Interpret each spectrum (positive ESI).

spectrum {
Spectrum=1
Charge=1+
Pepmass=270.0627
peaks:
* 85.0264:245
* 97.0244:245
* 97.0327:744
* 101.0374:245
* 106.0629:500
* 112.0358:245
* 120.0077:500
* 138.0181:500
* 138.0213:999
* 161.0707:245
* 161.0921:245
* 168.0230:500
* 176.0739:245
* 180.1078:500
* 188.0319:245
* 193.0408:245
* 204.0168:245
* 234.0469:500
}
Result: Ion formula C8H16NO7S+; adduct and structure open. Another ion of the same compound would help confirm this. Estimated probability 0.95.
Peak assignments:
85.0264: C4H5O2+
101.0374: C8H5+
138.0181: C6H4NO3+
138.0213: C3H8NO3S+
204.0168: C3H10NO7S+ loss of C5H6

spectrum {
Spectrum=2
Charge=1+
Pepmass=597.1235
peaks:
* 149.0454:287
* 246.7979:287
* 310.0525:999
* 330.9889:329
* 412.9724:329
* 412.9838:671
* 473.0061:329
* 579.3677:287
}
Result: Likely formula C8H17NO8S ([2M+Na]+, ion C16H34N2NaO16S2+). Another ion of the same compound would help confirm this. Estimated probability 0.91.
Peak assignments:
412.9838: C7H13N2O14S2+

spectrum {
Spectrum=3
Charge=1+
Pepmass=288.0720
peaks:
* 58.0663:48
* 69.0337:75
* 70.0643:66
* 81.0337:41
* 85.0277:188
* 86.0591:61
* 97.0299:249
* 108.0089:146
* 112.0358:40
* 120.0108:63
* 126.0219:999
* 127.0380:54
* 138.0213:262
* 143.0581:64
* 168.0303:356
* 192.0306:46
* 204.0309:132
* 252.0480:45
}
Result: Likely formula C8H17NO8S ([M+H]+, ion C8H18NO8S+). Estimated probability 0.96.
Peak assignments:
58.0663: C3H8N+
69.0337: C4H5O+
70.0643: C4H8N+
81.0337: C5H5O+
85.0277: C4H5O2+
86.0591: C4H8NO+
97.0299: C5H5O2+
120.0108: C3H6NO2S+
126.0219: C2H8NO3S+
127.0380: C6H7O3+
138.0213: C3H8NO3S+
192.0306: C6H10NO4S+ loss of C2H8O4
204.0309: C7H10NO4S+ loss of CH8O4
Candidates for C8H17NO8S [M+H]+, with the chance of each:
O=C(CNCCS(=O)(=O)O)C(O)C(O)C(O)CO 0.24
O=CC(NCCS(=O)(=O)O)C(O)C(O)C(O)CO (in silico) 0.12
something else 0.64

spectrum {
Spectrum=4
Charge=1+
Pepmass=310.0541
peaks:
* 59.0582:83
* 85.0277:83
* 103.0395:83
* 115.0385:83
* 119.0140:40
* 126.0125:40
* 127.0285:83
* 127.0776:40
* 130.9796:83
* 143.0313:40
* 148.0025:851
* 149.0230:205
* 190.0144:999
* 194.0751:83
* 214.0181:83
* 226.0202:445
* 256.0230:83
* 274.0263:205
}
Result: Likely formula C8H17NO8S ([M+Na]+, ion C8H17NNaO8S+). Another ion of the same compound would help confirm this. Estimated probability 0.91.
Peak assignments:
103.0395: C4H7O3+
115.0385: C5H7O3+
130.9796: C4H3O3S+
143.0313: C4H8NaO4+
149.0230: C8H5O3+
214.0181: C8H8NO4S+ loss of H9NaO4

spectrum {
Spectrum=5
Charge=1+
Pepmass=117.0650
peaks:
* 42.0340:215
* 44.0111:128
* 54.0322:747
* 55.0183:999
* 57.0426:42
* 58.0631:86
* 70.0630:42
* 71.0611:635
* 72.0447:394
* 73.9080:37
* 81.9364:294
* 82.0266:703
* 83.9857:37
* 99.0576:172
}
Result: Ion formula C4H9N2O2+; adduct and structure open. Estimated probability 0.94.
Peak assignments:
42.0340: C2H4N+ loss of C2H5NO2
54.0322: C3H4N+ loss of CH5NO2
55.0183: C3H3O+ loss of CH6N2O
71.0611: C3H7N2+ loss of CH2O2
72.0447: C3H6NO+ loss of CH3NO

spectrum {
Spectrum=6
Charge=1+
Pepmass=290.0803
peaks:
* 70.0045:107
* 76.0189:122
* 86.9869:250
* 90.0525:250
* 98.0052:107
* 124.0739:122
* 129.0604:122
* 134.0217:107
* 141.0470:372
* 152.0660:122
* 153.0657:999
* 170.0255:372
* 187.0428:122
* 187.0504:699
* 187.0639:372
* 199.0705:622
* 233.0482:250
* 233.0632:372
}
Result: Ion formula C10H16N3O5S+; adduct and structure open. Another ion of the same compound would help confirm this. Estimated probability 0.91.
Peak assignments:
98.0052: C4H4NS+
124.0739: C7H10NO+
134.0217: C7H4NO2+
141.0470: C6H9N2S+
152.0660: C3H10N3O4+
153.0657: C7H9N2O2+
170.0255: C7H8NO2S+
187.0428: C8H11O3S+
187.0504: C10H7N2O2+
199.0705: C8H11N2O4+ loss of C2H5NOS
233.0482: C9H13O5S+ loss of CH3N3

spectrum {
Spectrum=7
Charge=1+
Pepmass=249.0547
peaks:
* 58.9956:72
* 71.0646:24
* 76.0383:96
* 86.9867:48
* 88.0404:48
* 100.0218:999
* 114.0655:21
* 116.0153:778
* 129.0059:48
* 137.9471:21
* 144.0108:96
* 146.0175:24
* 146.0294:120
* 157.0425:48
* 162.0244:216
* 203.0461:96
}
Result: Likely formula C8H12N2O5S ([M+H]+, ion C8H13N2O5S+). Class: Carboxylic acids and derivatives. Estimated probability 0.96.
Peak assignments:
58.9956: C2H3S+
76.0383: C2H6NO2+
88.0404: C3H6NO2+
100.0218: C4H6NS+
116.0153: C4H6NOS+
144.0108: C5H6NO2S+
157.0425: C6H9N2OS+ loss of C2H4O4
203.0461: C7H11N2O3S+ loss of CH2O2
Candidates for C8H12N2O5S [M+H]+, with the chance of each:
CC1(C(=O)O)NC(C(=O)NCC(=O)O)CS1 (in silico) 0.17
O=C(O)CNC(=O)C1CSCC(C(=O)O)N1 (in silico) 0.03
something else 0.80

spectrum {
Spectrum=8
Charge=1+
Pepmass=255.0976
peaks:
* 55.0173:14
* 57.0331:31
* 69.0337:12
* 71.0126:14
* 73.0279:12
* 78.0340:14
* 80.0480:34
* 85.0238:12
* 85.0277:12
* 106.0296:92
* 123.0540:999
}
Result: [M]+ of C11H15N2O5: Nicotinamide riboside, NC(=O)c1ccc[n+](C2OC(CO)C(O)C2O)c1. Class: Organooxygen compounds. Estimated probability 0.93.
Peak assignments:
106.0296: C6H4NO+
123.0540: C6H7N2O+
Candidates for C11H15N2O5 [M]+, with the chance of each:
Nicotinamide riboside, NC(=O)c1ccc[n+](C2OC(CO)C(O)C2O)c1 0.93
something else 0.07

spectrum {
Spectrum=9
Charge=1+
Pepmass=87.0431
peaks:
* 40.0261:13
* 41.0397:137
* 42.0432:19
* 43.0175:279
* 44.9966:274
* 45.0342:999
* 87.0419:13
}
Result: Likely formula C4H6O2 ([M+H]+, ion C4H7O2+). Estimated probability 0.99.
Peak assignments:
41.0397: C3H5+ loss of CH2O2
43.0175: C2H3O+ loss of C2H4O
44.9966: CHO2+ loss of C3H6
45.0342: C2H5O+ loss of C2H2O
Candidates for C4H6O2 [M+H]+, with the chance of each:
beta-Butyrolactone, CC1CC(=O)O1 0.22
Crotonic acid, CC=CC(=O)O 0.07
CC(=O)C(C)=O 0.03
Vinyl acetate, C=COC(C)=O 0.03
something else 0.65

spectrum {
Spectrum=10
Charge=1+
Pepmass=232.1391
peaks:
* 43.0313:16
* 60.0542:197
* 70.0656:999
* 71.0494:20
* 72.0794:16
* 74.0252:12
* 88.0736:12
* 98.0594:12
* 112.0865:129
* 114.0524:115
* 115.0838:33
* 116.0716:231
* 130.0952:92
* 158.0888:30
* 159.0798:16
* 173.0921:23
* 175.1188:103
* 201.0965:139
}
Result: Likely formula C8H17N5O3 ([M+H]+, ion C8H18N5O3+). Class: Carboxylic acids and derivatives. Estimated probability 0.94.
Peak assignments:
70.0656: C4H8N+
112.0865: C5H10N3+
116.0716: C5H10NO2+
175.1188: C6H15N4O2+ loss of C2H3NO
201.0965: C7H13N4O3+ loss of CH5N

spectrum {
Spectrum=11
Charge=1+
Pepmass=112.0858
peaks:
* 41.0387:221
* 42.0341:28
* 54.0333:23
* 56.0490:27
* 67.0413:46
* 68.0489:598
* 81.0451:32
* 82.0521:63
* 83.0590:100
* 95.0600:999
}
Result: [M+H]+ of C5H9N3: Histamine, NCCc1c[nH]cn1. Class: Organonitrogen compounds. Estimated probability 0.93.
Peak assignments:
41.0387: C3H5+ loss of C2H5N3
68.0489: C4H6N+ loss of CH4N2
83.0590: C4H7N2+ loss of CH3N
95.0600: C5H7N2+ loss of NH3
Candidates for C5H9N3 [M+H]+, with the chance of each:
Histamine, NCCc1c[nH]cn1 0.93
something else 0.07

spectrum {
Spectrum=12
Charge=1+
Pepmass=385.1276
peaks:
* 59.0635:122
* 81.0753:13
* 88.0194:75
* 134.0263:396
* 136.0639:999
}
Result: [M+H]+ of C14H20N6O5S: S-adenosylhomocysteine, Nc1ncnc2c1ncn2C1OC(CSCCC(N)C(=O)O)C(O)C1O. Class: 5'-deoxyribonucleosides. Estimated probability 0.90.
Peak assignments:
134.0263: C4H8NO2S+ (piece *SCCC(N)C(=O)O)
Candidates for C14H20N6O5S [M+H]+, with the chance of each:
S-adenosylhomocysteine, Nc1ncnc2c1ncn2C1OC(CSCCC(N)C(=O)O)C(O)C1O 0.90
something else 0.10

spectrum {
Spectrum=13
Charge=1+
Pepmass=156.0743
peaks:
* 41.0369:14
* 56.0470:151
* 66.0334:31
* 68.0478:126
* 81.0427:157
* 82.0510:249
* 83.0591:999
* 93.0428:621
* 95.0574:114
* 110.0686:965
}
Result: [M+H]+ of C6H9N3O2: histidine, NC(Cc1c[nH]cn1)C(=O)O. Class: Carboxylic acids and derivatives. Estimated probability 0.93.
Peak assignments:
68.0478: C4H6N+ loss of C2H4N2O2
83.0591: C4H7N2+ (piece *Cc1c[nH]cn1)
93.0428: C5H5N2+ loss of CH5NO2
Candidates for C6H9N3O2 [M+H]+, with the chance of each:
histidine, NC(Cc1c[nH]cn1)C(=O)O 0.93
something else 0.07

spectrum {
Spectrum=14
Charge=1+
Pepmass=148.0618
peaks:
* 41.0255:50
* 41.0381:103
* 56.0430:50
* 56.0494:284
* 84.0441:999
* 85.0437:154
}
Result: [M+H]+ of C5H9NO4: glutamic acid, NC(CCC(=O)O)C(=O)O. Estimated probability 0.93.
Peak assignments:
41.0381: C3H5+
56.0494: C3H6N+ loss of C2H4O4
84.0441: C4H6NO+ loss of CH2O2 + H2O
Candidates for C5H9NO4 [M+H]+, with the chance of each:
glutamic acid, NC(CCC(=O)O)C(=O)O 0.93
something else 0.07

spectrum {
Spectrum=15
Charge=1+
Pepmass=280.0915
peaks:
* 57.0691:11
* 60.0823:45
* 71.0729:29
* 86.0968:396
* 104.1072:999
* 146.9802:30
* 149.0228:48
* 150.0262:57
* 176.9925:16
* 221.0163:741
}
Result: [M+Na]+ of C8H20NO6P: Glycero-3-phosphocholine, C[N+](C)(C)CCOP(=O)([O-])OCC(O)CO. Class: Glycerophospholipids. Estimated probability 0.98.
Peak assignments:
60.0823: C3H10N+ protonated trimethylamine
86.0968: C5H12N+
104.1072: C5H14NO+ choline
221.0163: C5H11NaO6P+ (piece *CCOP(=O)([O-])OCC(O)CO)
Candidates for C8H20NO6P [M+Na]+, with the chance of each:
Glycero-3-phosphocholine, C[N+](C)(C)CCOP(=O)([O-])OCC(O)CO 0.98
something else 0.02

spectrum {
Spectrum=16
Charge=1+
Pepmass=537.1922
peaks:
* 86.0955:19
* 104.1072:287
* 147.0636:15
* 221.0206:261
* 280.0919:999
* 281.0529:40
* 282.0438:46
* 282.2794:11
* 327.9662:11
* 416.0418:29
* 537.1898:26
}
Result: Ion formula C16H40N2NaO12P2+; adduct and structure open. Class: Glycerophospholipids. Estimated probability 0.97.
Peak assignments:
104.1072: C5H14NO+
537.1898: C16H40N2NaO12P2+ precursor

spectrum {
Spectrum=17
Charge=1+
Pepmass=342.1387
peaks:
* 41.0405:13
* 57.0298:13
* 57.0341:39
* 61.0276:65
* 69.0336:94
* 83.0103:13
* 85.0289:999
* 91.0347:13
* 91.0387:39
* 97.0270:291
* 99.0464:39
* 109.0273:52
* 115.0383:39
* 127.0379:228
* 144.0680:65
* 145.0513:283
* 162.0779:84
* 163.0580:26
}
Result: Ion formula C12H24NO10+; adduct and structure open. Estimated probability 1.00.
Peak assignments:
61.0276: C2H5O2+
69.0336: C4H5O+
85.0289: C4H5O2+
97.0270: C5H5O2+
109.0273: C6H5O2+
127.0379: C6H7O3+

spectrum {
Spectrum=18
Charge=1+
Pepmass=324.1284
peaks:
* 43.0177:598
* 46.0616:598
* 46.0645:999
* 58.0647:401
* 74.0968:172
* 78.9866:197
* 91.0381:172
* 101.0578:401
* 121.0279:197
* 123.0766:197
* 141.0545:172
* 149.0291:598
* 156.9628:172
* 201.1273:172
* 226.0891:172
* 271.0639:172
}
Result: Ion formula C12H22NO9+; adduct and structure open. Another ion of the same compound would help confirm this. Estimated probability 0.97.
Peak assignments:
43.0177: C2H3O+
46.0645: C2H8N+
58.0647: C3H8N+
74.0968: C4H12N+
91.0381: C3H7O3+
101.0578: C5H9O2+
121.0279: C7H5O2+
141.0545: C7H9O3+
156.9628: CHO9+
226.0891: C7H16NO7+ loss of C5H6O2

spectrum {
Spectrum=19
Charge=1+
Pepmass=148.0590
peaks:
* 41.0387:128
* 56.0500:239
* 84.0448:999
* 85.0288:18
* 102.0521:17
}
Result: [M+H]+ of C5H9NO4: glutamic acid, NC(CCC(=O)O)C(=O)O. Class: Carboxylic acids and derivatives. Estimated probability 0.93.
Peak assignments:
41.0387: C3H5+
56.0500: C3H6N+ loss of C2H4O4
84.0448: C4H6NO+ loss of CH2O2 + H2O
Candidates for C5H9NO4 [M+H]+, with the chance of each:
glutamic acid, NC(CCC(=O)O)C(=O)O 0.93
something else 0.07

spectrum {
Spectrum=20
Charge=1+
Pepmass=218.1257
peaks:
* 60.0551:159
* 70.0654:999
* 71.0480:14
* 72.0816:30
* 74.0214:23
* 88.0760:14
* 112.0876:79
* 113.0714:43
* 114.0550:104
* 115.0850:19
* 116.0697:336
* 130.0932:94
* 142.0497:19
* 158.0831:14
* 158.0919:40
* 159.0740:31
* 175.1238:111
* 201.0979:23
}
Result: Likely formula C7H15N5O3 ([M+H]+, ion C7H16N5O3+). Class: Carboxylic acids and derivatives. Estimated probability 0.97.
Peak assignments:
70.0654: C4H8N+
112.0876: C5H10N3+
113.0714: C5H9N2O+
114.0550: C5H8NO2+
116.0697: C5H10NO2+
158.0919: C6H12N3O2+ loss of CH4N2O
Candidates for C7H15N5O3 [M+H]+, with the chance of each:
carbamoyl 2-amino-5-(diaminomethylideneamino)pentanoate, NC(=O)OC(=O)C(N)CCCN=C(N)N 0.13
NC(=O)NC(CCCN=C(N)N)C(=O)O 0.09
something else 0.78
